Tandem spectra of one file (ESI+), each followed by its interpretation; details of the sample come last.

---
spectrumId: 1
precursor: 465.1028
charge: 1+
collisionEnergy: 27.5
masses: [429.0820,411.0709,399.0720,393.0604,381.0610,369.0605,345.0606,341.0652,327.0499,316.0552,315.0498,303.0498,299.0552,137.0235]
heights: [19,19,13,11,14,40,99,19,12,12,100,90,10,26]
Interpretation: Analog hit: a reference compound | O=C1c2c(O)cc(O)cc2OC(c2ccc(O)c(OC3OC(CO)C(O)C(O)C3O)c2)C1O | [M+H-H2O]+ | delta +15.9949 | +O. (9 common, 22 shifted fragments) Ion formula C21H21O12+. Probably an extra oxygen (hydroxylated or oxidized form); the site is not known. Treat the relationship as a lead only.
Peaks:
  429.0820 C21H17O10+
  411.0709 C21H15O9+
  399.0720 C20H15O9+
  393.0604 C21H13O8+
  381.0610 C20H13O8+
  369.0605 C19H13O8+
  345.0606 C17H13O8+
  341.0652 C18H13O7+
  327.0499 C17H11O7+
  315.0498 C16H11O7+
  303.0498 C15H11O7+
  299.0552 C16H11O6+
  137.0235 C7H5O3+

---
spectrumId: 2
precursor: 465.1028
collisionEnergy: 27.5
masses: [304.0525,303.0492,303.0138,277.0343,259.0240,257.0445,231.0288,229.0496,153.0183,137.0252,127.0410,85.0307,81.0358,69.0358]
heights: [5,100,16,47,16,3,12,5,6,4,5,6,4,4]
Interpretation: Unknown.

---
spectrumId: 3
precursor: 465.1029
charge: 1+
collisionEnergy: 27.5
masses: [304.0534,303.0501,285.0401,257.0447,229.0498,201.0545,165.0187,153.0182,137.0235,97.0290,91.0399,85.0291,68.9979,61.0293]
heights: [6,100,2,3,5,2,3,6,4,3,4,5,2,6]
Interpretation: Ion formula C21H21O12+; adduct and structure open. Likely class: Flavonoids. Estimated probability 1.00.
Peaks:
  303.0501 C15H11O7+
  229.0498 C13H9O4+
  153.0182 C7H5O4+
  137.0235 C7H5O3+
  91.0399 C3H7O3+
  85.0291 C4H5O2+
  61.0293 C2H5O2+

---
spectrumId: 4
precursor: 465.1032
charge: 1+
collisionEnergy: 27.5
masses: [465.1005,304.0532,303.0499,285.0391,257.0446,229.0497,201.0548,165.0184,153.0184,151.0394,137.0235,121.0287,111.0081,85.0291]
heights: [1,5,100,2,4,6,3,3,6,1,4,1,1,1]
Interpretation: Ion formula C21H21O12+; adduct and structure open. Likely class: Flavonoids. Estimated probability 1.00.
Peaks:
  465.1005 precursor
  303.0499 C15H11O7+
  229.0497 C13H9O4+
  153.0184 C7H5O4+
  137.0235 C7H5O3+

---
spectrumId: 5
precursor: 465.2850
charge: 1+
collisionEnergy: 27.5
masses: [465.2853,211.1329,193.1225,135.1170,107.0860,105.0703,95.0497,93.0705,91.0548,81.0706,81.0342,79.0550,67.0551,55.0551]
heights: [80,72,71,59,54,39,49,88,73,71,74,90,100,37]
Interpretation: Ion formula C26H41O7+; adduct and structure open. Estimated probability 0.96.
Peaks:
  465.2853 precursor
  211.1329 C12H19O3+
  193.1225 C12H17O2+
  135.1170 C10H15+
  107.0860 C8H11+
  105.0703 C8H9+
  95.0497 C6H7O+
  93.0705 C7H9+
  91.0548 C7H7+
  81.0706 C6H9+
  81.0342 C5H5O+
  79.0550 C6H7+
  67.0551 C5H7+
  55.0551 C4H7+

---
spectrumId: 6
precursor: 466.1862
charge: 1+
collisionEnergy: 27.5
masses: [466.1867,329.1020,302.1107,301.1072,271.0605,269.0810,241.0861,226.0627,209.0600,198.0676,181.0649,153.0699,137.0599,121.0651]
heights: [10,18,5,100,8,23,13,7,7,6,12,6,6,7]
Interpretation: Ion formula C26H28NO7+; adduct and structure open. Likely class: Stilbenes. Estimated probability 0.99.
Peaks:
  466.1867 precursor
  329.1020 C18H17O6+
  301.1072 C17H17O5+
  271.0605 C15H11O5+
  269.0810 C16H13O4+
  241.0861 C15H13O3+
  209.0600 C14H9O2+
  181.0649 C13H9O+
  153.0699 C12H9+
  137.0599 C8H9O2+
  121.0651 C8H9O+

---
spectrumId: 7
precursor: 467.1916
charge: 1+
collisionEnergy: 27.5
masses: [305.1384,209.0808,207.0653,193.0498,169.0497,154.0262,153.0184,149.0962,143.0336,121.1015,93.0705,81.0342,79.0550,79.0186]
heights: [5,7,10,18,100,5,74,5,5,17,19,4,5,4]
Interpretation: Best ion formula, uncertain: C23H31O10+. Estimated probability 0.79.
Peaks:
  305.1384 C17H21O5+
  209.0808 C11H13O4+
  207.0653 C11H11O4+
  193.0498 C10H9O4+
  169.0497 C8H9O4+
  153.0184 C7H5O4+
  149.0962 C10H13O+
  143.0336 C6H7O4+
  121.1015 C9H13+
  93.0705 C7H9+
  81.0342 C5H5O+
  79.0550 C6H7+
  79.0186 C5H3O+

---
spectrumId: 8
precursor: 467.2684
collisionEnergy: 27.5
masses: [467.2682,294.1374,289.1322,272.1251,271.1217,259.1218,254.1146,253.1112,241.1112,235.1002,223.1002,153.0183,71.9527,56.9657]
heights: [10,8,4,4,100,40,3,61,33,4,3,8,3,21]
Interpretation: No annotation.

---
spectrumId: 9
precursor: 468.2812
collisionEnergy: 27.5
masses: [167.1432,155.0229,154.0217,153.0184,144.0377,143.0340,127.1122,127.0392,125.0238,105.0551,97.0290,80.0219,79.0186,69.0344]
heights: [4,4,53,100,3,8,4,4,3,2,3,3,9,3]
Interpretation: Unknown.

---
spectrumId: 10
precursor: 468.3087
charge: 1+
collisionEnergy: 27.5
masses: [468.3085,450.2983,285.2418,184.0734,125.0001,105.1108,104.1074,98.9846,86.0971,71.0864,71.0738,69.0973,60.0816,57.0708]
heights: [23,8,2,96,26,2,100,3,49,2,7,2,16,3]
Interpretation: LPC 14:0, C22H46NO7P, [M+H]+; lysophosphatidylcholine by its class-specific fragments.
Peaks:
  468.3085 precursor
  450.2983 C22H45NO6P+
  184.0734 C5H15NO4P+
  125.0001 C2H6O4P+
  104.1074 C5H14NO+
  86.0971 C5H12N+
  60.0816 C3H10N+

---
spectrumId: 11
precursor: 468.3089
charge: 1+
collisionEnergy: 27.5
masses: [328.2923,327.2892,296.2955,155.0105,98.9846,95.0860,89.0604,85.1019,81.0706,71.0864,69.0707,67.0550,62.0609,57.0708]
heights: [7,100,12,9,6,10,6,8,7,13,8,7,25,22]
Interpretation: Lipid: LPE 17:0 (C22H46NO7P, [M+H]+). Branching and the place of the chain on the backbone are not determined.
Peaks:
  327.2892 C20H39O3+
  296.2955 C19H38NO+
  155.0105 C3H8O5P+
  98.9846 H4O4P+
  95.0860 C7H11+
  89.0604 C4H9O2+
  85.1019 C6H13+
  81.0706 C6H9+
  71.0864 C5H11+
  69.0707 C5H9+
  67.0550 C5H7+
  62.0609 C2H8NO+
  57.0708 C4H9+

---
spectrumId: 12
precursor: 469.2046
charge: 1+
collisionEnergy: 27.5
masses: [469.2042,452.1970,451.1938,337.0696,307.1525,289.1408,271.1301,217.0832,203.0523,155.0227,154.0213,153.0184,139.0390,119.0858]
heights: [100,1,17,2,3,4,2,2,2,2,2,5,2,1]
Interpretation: Ion formula C21H34NaO10+; adduct and structure open. Estimated probability 0.99.
Peaks:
  469.2042 precursor
  451.1938 C21H32NaO9+
  307.1525 C15H24NaO5+
  289.1408 C15H22NaO4+
  271.1301 C15H20NaO3+
  217.0832 C11H14NaO3+
  203.0523 C6H12NaO6+
  153.0184 C7H5O4+
  139.0390 C7H7O3+
  119.0858 C9H11+

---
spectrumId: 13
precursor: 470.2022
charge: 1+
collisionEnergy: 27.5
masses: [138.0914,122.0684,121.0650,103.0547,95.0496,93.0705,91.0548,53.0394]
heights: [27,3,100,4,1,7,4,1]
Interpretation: Formula only (level 4): ion C22H32NO10+; adduct uncertain.
Peaks:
  121.0650 C8H9O+
  103.0547 C8H7+
  93.0705 C7H9+

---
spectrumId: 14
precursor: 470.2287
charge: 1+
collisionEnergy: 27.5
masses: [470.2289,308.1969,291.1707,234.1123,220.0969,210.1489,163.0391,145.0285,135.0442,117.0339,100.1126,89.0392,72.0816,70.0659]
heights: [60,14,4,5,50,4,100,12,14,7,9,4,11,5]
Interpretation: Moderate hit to Di-caffeoyl-spermidine, Oc1ccc(C=CC(=O)NCCCNCCCCNC(=O)C=Cc2ccc(O)c(O)c2)cc1O; C25H31N3O6 as [M+H]+. The formula is firmer than the structure. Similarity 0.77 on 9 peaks.
Peaks:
  470.2289 precursor
  308.1969 C16H26N3O3+
  291.1707 C16H23N2O3+
  234.1123 C13H16NO3+
  220.0969 C12H14NO3+
  163.0391 C9H7O3+

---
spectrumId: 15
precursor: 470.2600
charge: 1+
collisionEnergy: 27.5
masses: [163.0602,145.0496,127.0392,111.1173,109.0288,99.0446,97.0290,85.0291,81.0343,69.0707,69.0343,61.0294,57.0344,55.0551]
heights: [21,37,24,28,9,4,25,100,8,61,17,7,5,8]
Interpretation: Likely formula C20H36O11 ([M+NH4]+, ion C20H40NO11+). Likely class: Fatty Acyls. Estimated probability 0.99.
Peaks:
  163.0602 C6H11O5+
  145.0496 C6H9O4+
  127.0392 C6H7O3+
  111.1173 C8H15+
  109.0288 C6H5O2+
  99.0446 C5H7O2+
  97.0290 C5H5O2+
  85.0291 C4H5O2+
  81.0343 C5H5O+
  69.0707 C5H9+
  69.0343 C4H5O+
  61.0294 C2H5O2+
  57.0344 C3H5O+
  55.0551 C4H7+

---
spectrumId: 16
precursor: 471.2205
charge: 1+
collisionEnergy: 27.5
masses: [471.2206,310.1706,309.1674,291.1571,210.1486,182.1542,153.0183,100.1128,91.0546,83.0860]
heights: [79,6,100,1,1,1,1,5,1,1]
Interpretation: Likely formula C21H36O10 ([M+Na]+, ion C21H36NaO10+). Estimated probability 0.96.
Peaks:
  471.2206 precursor
  309.1674 C15H26NaO5+
Chance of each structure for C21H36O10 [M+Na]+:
  Atractyloside A, CC(C)(OC1OC(CO)C(O)C(O)C1O)C1CCC(O)(CO)C2CC(=O)C(C)(O)C2C1: 0.25
  not listed: 0.75

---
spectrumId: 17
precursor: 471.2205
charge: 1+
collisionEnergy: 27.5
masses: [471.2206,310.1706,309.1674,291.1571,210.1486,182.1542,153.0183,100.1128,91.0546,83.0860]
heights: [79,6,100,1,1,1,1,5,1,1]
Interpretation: Likely formula C21H36O10 ([M+Na]+, ion C21H36NaO10+). Estimated probability 0.96.
Peaks:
  471.2206 precursor
  309.1674 C15H26NaO5+
Chance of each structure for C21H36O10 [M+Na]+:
  Atractyloside A, CC(C)(OC1OC(CO)C(O)C(O)C1O)C1CCC(O)(CO)C2CC(=O)C(C)(O)C2C1: 0.25
  not listed: 0.75

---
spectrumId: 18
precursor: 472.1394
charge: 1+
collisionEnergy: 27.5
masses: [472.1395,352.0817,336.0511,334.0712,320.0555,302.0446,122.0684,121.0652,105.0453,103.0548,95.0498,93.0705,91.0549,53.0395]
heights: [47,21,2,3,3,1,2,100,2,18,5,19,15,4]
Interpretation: Likely formula C27H21NO7 ([M+H]+, ion C27H22NO7+). Estimated probability 0.96.
Peaks:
  472.1395 precursor
  352.0817 C19H14NO6+
  121.0652 C8H9O+
  103.0548 C8H7+
  95.0498 C6H7O+
  93.0705 C7H9+
  91.0549 C7H7+
Chance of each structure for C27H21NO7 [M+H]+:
  COc1cc2cc3c(c(-c4ccc(O)c(O)c4)c2cc1O)C(=O)N(CCc1ccc(O)cc1)C3=O: 0.09
  COc1cc2c3c(n(CCc4ccc(O)cc4)c(=O)c2cc1OC)-c1cc2c(cc1C3=O)OCO2 (in silico): 0.03
  not listed: 0.88

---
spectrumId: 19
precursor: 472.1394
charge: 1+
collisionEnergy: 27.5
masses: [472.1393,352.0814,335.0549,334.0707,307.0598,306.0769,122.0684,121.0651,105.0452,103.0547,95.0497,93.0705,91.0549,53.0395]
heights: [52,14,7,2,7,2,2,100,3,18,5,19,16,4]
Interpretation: Likely formula C27H21NO7 ([M+H]+, ion C27H22NO7+). Estimated probability 0.95.
Peaks:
  472.1393 precursor
  352.0814 C19H14NO6+
  335.0549 C19H11O6+
  307.0598 C18H11O5+
  121.0651 C8H9O+
  103.0547 C8H7+
  95.0497 C6H7O+
  93.0705 C7H9+
  91.0549 C7H7+
Chance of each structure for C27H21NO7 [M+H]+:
  COc1cc2cc3c(c(-c4ccc(O)c(O)c4)c2cc1O)C(=O)N(CCc1ccc(O)cc1)C3=O: 0.09
  COc1cc2c3c(n(CCc4ccc(O)cc4)c(=O)c2cc1OC)-c1cc2c(cc1C3=O)OCO2 (in silico): 0.03
  not listed: 0.88

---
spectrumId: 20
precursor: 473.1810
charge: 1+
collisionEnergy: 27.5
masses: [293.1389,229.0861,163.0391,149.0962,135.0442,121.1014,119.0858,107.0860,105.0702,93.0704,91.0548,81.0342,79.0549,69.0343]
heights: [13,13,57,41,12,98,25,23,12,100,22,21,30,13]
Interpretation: Ion formula C25H29O9+; adduct and structure open. Estimated probability 1.00.
Peaks:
  293.1389 C16H21O5+
  229.0861 C14H13O3+
  163.0391 C9H7O3+
  149.0962 C10H13O+
  135.0442 C8H7O2+
  121.1014 C9H13+
  119.0858 C9H11+
  107.0860 C8H11+
  105.0702 C8H9+
  93.0704 C7H9+
  91.0548 C7H7+
  81.0342 C5H5O+
  79.0549 C6H7+
  69.0343 C4H5O+

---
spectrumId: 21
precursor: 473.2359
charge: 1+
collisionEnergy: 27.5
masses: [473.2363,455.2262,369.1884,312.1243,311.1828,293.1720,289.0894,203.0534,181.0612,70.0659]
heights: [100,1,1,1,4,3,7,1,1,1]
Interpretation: Likely formula C21H38O10 ([M+Na]+, ion C21H38NaO10+). Estimated probability 0.98.
Peaks:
  473.2363 precursor
  455.2262 C21H36NaO9+
  369.1884 C17H30NaO7+
  311.1828 C15H28NaO5+
  293.1720 C15H26NaO4+
  289.0894 C10H18NaO8+
  203.0534 C6H12NaO6+

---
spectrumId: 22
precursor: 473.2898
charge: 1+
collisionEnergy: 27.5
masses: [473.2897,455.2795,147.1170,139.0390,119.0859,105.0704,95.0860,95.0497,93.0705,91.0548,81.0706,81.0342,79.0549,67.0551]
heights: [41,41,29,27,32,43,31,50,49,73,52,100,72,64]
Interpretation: Ion formula C28H41O6+; adduct and structure open. Estimated probability 0.98.
Peaks:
  473.2897 precursor
  455.2795 C28H39O5+
  147.1170 C11H15+
  139.0390 C7H7O3+
  119.0859 C9H11+
  105.0704 C8H9+
  95.0860 C7H11+
  95.0497 C6H7O+
  93.0705 C7H9+
  91.0548 C7H7+
  81.0706 C6H9+
  81.0342 C5H5O+
  79.0549 C6H7+
  67.0551 C5H7+

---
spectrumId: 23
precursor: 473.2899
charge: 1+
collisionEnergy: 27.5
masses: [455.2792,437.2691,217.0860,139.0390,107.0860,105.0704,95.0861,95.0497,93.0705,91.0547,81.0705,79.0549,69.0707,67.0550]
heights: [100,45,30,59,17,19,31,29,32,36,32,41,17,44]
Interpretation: Ion formula C28H41O6+; adduct and structure open. Estimated probability 1.00.
Peaks:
  455.2792 C28H39O5+
  437.2691 C28H37O4+
  217.0860 C13H13O3+
  139.0390 C7H7O3+
  107.0860 C8H11+
  105.0704 C8H9+
  95.0861 C7H11+
  95.0497 C6H7O+
  93.0705 C7H9+
  91.0547 C7H7+
  81.0705 C6H9+
  79.0549 C6H7+
  69.0707 C5H9+
  67.0550 C5H7+

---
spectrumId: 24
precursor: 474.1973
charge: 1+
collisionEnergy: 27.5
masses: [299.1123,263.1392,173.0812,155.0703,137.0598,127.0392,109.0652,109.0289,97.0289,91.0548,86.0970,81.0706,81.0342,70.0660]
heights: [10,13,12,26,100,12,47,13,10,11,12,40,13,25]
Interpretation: Ion formula C21H32NO11+; adduct and structure open. Estimated probability 0.96.
Peaks:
  299.1123 C14H19O7+
  173.0812 C8H13O4+
  155.0703 C8H11O3+
  137.0598 C8H9O2+
  127.0392 C6H7O3+
  109.0652 C7H9O+
  109.0289 C6H5O2+
  97.0289 C5H5O2+
  91.0548 C7H7+
  81.0706 C6H9+
  81.0342 C5H5O+

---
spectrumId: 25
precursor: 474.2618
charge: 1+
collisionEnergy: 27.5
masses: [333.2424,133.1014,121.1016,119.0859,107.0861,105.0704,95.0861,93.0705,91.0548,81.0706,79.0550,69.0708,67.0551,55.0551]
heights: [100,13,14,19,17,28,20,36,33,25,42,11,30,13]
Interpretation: lysophosphatidylethanolamine; LPE 18:4; C23H40NO7P; [M+H]+.
Peaks:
  333.2424 C21H33O3+
  133.1014 C10H13+
  121.1016 C9H13+
  119.0859 C9H11+
  107.0861 C8H11+
  105.0704 C8H9+
  95.0861 C7H11+
  93.0705 C7H9+
  91.0548 C7H7+
  81.0706 C6H9+
  79.0550 C6H7+
  69.0708 C5H9+
  67.0551 C5H7+
  55.0551 C4H7+

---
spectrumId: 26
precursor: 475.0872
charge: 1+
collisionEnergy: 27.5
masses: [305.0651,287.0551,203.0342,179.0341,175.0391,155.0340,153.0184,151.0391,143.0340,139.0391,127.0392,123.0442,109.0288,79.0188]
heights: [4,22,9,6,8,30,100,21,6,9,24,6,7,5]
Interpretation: Ion formula C22H19O12+; adduct and structure open. Estimated probability 1.00.
Peaks:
  305.0651 C15H13O7+
  287.0551 C15H11O6+
  203.0342 C11H7O4+
  179.0341 C9H7O4+
  175.0391 C10H7O3+
  155.0340 C7H7O4+
  153.0184 C7H5O4+
  151.0391 C8H7O3+
  143.0340 C6H7O4+
  139.0391 C7H7O3+
  127.0392 C6H7O3+
  123.0442 C7H7O2+
  109.0288 C6H5O2+
  79.0188 C5H3O+

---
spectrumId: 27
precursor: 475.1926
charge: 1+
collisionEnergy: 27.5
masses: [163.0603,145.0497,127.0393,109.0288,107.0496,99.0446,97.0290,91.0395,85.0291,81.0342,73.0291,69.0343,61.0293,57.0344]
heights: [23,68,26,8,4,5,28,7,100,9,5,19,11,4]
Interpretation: C20H27NO11, seen as [M+NH4]+. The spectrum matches amygdalin, N#CC(OC1OC(COC2OC(CO)C(O)C(O)C2O)C(O)C(O)C1O)c1ccccc1 (MSI level 2). Stereochemistry is not determined. Belongs to Organooxygen compounds.
Peaks:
  163.0603 C6H11O5+
  145.0497 C6H9O4+
  127.0393 C6H7O3+
  109.0288 C6H5O2+
  107.0496 C7H7O+
  99.0446 C5H7O2+
  97.0290 C5H5O2+
  91.0395 C3H7O3+
  85.0291 C4H5O2+
  81.0342 C5H5O+
  73.0291 C3H5O2+
  69.0343 C4H5O+
  61.0293 C2H5O2+
  57.0344 C3H5O+

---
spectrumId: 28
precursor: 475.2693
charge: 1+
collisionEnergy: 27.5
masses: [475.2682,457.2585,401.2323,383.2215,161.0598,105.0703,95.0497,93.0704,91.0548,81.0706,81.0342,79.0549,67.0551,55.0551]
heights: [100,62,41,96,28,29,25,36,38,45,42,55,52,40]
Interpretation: Ion formula C27H39O7+; adduct and structure open. Estimated probability 0.97.
Peaks:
  475.2682 precursor
  457.2585 C27H37O6+
  401.2323 C24H33O5+
  383.2215 C24H31O4+
  161.0598 C10H9O2+
  105.0703 C8H9+
  95.0497 C6H7O+
  93.0704 C7H9+
  91.0548 C7H7+
  81.0706 C6H9+
  81.0342 C5H5O+
  79.0549 C6H7+
  67.0551 C5H7+
  55.0551 C4H7+

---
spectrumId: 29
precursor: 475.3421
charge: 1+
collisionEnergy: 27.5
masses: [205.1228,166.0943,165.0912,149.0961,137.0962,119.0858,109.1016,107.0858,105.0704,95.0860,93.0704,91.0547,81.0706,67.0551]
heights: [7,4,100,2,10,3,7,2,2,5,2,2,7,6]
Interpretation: Ion formula C29H47O5+; adduct and structure open. Likely class: Prenol lipids. Estimated probability 0.99.
Peaks:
  205.1228 C13H17O2+
  165.0912 C10H13O2+
  137.0962 C9H13O+
  109.1016 C8H13+
  95.0860 C7H11+
  81.0706 C6H9+
  67.0551 C5H7+

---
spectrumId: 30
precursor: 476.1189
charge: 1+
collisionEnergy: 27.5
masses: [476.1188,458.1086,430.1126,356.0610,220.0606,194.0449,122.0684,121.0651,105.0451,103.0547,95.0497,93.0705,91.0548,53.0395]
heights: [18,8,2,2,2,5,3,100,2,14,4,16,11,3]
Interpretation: The ion is best explained as C22H22NO11+.
Peaks:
  476.1188 precursor
  458.1086 C22H20NO10+
  194.0449 C9H8NO4+
  121.0651 C8H9O+
  103.0547 C8H7+
  95.0497 C6H7O+
  93.0705 C7H9+
  91.0548 C7H7+

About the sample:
Organism listed for the study: Persicaria chinensis
Acquired on: Q Exactive
Title: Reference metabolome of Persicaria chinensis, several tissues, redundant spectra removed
